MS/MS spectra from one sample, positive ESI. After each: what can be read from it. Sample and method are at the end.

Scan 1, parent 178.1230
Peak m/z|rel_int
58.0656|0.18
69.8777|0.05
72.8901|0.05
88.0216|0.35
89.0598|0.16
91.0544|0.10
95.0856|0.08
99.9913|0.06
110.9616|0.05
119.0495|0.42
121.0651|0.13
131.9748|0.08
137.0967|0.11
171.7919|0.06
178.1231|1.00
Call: The ion is C11H16NO+. Eluted at 4.8 min.
Candidates for C11H16NO [M]+, with the chance of each: (2-formylphenyl)methyl-trimethylazanium, C[N+](C)(C)Cc1ccccc1C=O, p=0.19; [(E)-2-(4-hydroxyphenyl)ethenyl]-trimethylazanium, C[N+](C)(C)C=Cc1ccc(O)cc1, p=0.09; (3-formylphenyl)methyl-trimethylazanium, C[N+](C)(C)Cc1cccc(C=O)c1, p=0.05; trimethyl(phenacyl)azanium, C[N+](C)(C)CC(=O)c1ccccc1, p=0.04; something else, p=0.63
Annotated peaks: 58.0656 C3H8N+; 91.0544 C7H7+ loss of C4H9NO; 95.0856 C7H11+ loss of C4H5NO; 119.0495 C8H7O+ loss of C3H9N; 121.0651 C8H9O+ loss of C3H7N; 137.0967 C9H13O+ loss of C2H3N; 178.1231 C11H16NO+ precursor

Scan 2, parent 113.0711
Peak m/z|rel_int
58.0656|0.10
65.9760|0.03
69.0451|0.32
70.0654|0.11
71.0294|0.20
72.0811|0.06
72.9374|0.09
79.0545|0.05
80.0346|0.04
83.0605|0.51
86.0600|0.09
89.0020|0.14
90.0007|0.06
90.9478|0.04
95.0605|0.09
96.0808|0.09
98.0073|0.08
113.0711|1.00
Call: Ion C5H9N2O+, likely [M+H]+ of C5H8N2O; structure open. Eluted at 6.6 min.
Candidates for C5H8N2O [M+H]+, with the chance of each: morpholine-4-carbonitrile, N#CN1CCOCC1, p=0.49; something else, p=0.51
Annotated peaks: 58.0656 C3H8N+ loss of C2HNO; 69.0451 C3H5N2+ loss of C2H4O; 70.0654 C4H8N+ loss of HNCO; 83.0605 C4H7N2+ loss of CH2O; 86.0600 C4H8NO+ loss of HCN; 95.0605 C5H7N2+ loss of H2O; 113.0711 C5H9N2O+ precursor

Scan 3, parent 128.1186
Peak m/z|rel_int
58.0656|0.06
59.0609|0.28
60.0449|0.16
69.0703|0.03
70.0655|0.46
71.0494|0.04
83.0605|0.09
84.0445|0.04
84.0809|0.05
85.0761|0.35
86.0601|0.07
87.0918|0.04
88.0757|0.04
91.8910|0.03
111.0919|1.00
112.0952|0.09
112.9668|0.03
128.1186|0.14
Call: The ion is C6H14N3+. Eluted at 6.9 min.
Candidates for C6H13N3 [M+H]+, with the chance of each: 2-(2-methyl-4,5-dihydroimidazol-1-yl)ethanamine, CC1=NCCN1CCN, p=0.10; something else, p=0.90
Annotated peaks: 58.0656 C3H8N+ loss of C3H6N2; 59.0609 C2H7N2+ loss of C4H7N; 70.0655 C4H8N+ loss of C2H6N2; 83.0605 C4H7N2+ loss of C2H7N; 84.0809 C5H10N+ loss of CH4N2; 85.0761 C4H9N2+ loss of C2H5N; 111.0919 C6H11N2+ loss of NH3; 128.1186 C6H14N3+ precursor

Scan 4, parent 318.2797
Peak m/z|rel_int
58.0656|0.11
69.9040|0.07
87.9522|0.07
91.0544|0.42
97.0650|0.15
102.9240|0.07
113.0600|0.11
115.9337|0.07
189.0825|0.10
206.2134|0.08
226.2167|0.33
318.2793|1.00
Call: The ion is C21H36NO+. Eluted at 4.2 min.
Annotated peaks: 58.0656 C3H8N+; 91.0544 C7H7+; 97.0650 C6H9O+; 226.2167 C14H28NO+ loss of C7H8; 318.2793 C21H36NO+ precursor

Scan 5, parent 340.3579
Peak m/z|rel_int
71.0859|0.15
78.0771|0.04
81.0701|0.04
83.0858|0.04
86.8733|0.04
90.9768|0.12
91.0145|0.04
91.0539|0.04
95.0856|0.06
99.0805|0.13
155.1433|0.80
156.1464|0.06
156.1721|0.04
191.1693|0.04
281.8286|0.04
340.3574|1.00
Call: The ion is C22H46NO+. Eluted at 5.1 min.
Annotated peaks: 71.0859 C5H11+; 81.0701 C6H9+; 83.0858 C6H11+; 95.0856 C7H11+; 99.0805 C6H11O+; 155.1433 C10H19O+; 340.3574 C22H46NO+ precursor

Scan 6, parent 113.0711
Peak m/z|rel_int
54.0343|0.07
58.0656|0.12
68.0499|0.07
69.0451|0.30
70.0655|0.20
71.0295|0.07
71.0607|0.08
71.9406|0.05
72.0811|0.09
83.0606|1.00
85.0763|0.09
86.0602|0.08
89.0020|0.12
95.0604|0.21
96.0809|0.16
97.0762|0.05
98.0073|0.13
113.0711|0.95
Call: Ion C5H9N2O+, likely [M+H]+ of C5H8N2O; structure open. Eluted at 6.8 min.
Annotated peaks: 54.0343 C3H4N+ loss of C2H5NO; 58.0656 C3H8N+ loss of C2HNO; 68.0499 C4H6N+ loss of CH3NO; 69.0451 C3H5N2+ loss of C2H4O; 70.0655 C4H8N+ loss of HNCO; 71.0607 C3H7N2+ loss of C2H2O; 83.0606 C4H7N2+ loss of CH2O; 85.0763 C4H9N2+ loss of CO; 86.0602 C4H8NO+ loss of HCN; 95.0604 C5H7N2+ loss of H2O; 113.0711 C5H9N2O+ precursor

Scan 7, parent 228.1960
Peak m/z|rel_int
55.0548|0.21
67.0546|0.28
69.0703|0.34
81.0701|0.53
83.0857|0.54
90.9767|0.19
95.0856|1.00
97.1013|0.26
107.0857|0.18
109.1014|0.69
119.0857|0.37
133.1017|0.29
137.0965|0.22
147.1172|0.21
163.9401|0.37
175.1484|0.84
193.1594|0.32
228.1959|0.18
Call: The ion is C13H26NO2+. Eluted at 4.0 min.
Annotated peaks: 55.0548 C4H7+; 67.0546 C5H7+; 69.0703 C5H9+; 81.0701 C6H9+; 83.0857 C6H11+; 95.0856 C7H11+; 97.1013 C7H13+; 107.0857 C8H11+; 109.1014 C8H13+; 119.0857 C9H11+; 133.1017 C10H13+ loss of C3H13NO2; 147.1172 C11H15+ loss of C2H11NO2; 175.1484 C13H19+ loss of 2 H2O + NH3; 193.1594 C13H21O+ loss of H2O + NH3; 228.1959 C13H26NO2+ precursor

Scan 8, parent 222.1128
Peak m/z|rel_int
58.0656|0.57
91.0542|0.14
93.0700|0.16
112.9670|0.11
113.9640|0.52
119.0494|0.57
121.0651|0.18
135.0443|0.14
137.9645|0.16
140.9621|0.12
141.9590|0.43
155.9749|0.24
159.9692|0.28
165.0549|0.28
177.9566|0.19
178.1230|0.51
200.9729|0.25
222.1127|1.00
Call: The ion is C12H16NO3+. Eluted at 4.6 min.
Annotated peaks: 58.0656 C3H8N+; 91.0542 C7H7+; 93.0700 C7H9+; 119.0494 C8H7O+; 121.0651 C8H9O+; 135.0443 C8H7O2+ loss of C4H9NO; 165.0549 C9H9O3+ loss of C3H7N; 178.1230 C11H16NO+ loss of CO2; 222.1127 C12H16NO3+ precursor

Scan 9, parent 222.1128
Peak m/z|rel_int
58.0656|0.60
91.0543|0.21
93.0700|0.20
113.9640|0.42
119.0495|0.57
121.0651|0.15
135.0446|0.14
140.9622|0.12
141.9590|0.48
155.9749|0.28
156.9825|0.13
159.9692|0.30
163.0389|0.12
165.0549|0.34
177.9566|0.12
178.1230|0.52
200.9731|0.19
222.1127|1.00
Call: The ion is C12H16NO3+. Eluted at 4.3 min.
Annotated peaks: 58.0656 C3H8N+; 91.0543 C7H7+; 93.0700 C7H9+; 119.0495 C8H7O+; 121.0651 C8H9O+; 135.0446 C8H7O2+ loss of C4H9NO; 163.0389 C9H7O3+ loss of C3H9N; 165.0549 C9H9O3+ loss of C3H7N; 178.1230 C11H16NO+ loss of CO2; 222.1127 C12H16NO3+ precursor

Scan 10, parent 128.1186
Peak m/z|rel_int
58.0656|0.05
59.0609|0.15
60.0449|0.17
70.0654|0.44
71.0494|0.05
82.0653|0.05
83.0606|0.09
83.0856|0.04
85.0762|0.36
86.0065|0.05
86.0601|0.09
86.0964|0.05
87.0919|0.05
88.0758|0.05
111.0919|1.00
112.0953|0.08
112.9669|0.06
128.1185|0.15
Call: The ion is C6H14N3+. Eluted at 6.8 min.
Candidates for C6H13N3 [M+H]+, with the chance of each: 2-(2-methyl-4,5-dihydroimidazol-1-yl)ethanamine, CC1=NCCN1CCN, p=0.10; something else, p=0.90
Annotated peaks: 58.0656 C3H8N+ loss of C3H6N2; 59.0609 C2H7N2+ loss of C4H7N; 70.0654 C4H8N+ loss of C2H6N2; 82.0653 C5H8N+ loss of CH6N2; 83.0606 C4H7N2+ loss of C2H7N; 85.0762 C4H9N2+ loss of C2H5N; 86.0964 C5H12N+ loss of CH2N2; 87.0919 C4H11N2+ loss of C2H3N; 111.0919 C6H11N2+ loss of NH3; 128.1185 C6H14N3+ precursor

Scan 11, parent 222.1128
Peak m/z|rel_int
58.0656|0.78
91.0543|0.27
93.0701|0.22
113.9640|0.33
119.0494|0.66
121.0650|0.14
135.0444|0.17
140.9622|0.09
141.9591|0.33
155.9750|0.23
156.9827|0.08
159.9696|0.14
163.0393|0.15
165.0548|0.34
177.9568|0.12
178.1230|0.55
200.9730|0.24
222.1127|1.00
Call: The ion is C12H16NO3+. Eluted at 4.0 min.
Annotated peaks: 58.0656 C3H8N+; 91.0543 C7H7+; 93.0701 C7H9+; 119.0494 C8H7O+; 121.0650 C8H9O+; 135.0444 C8H7O2+ loss of C4H9NO; 163.0393 C9H7O3+ loss of C3H9N; 165.0548 C9H9O3+ loss of C3H7N; 178.1230 C11H16NO+ loss of CO2; 222.1127 C12H16NO3+ precursor

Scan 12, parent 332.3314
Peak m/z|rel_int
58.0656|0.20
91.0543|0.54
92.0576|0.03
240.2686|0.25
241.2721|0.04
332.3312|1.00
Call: The ion is C23H42N+. Likely class: Benzene and substituted derivatives. Eluted at 5.6 min.
Annotated peaks: 58.0656 C3H8N+; 91.0543 C7H7+; 240.2686 C16H34N+ loss of C7H8; 332.3312 C23H42N+ precursor
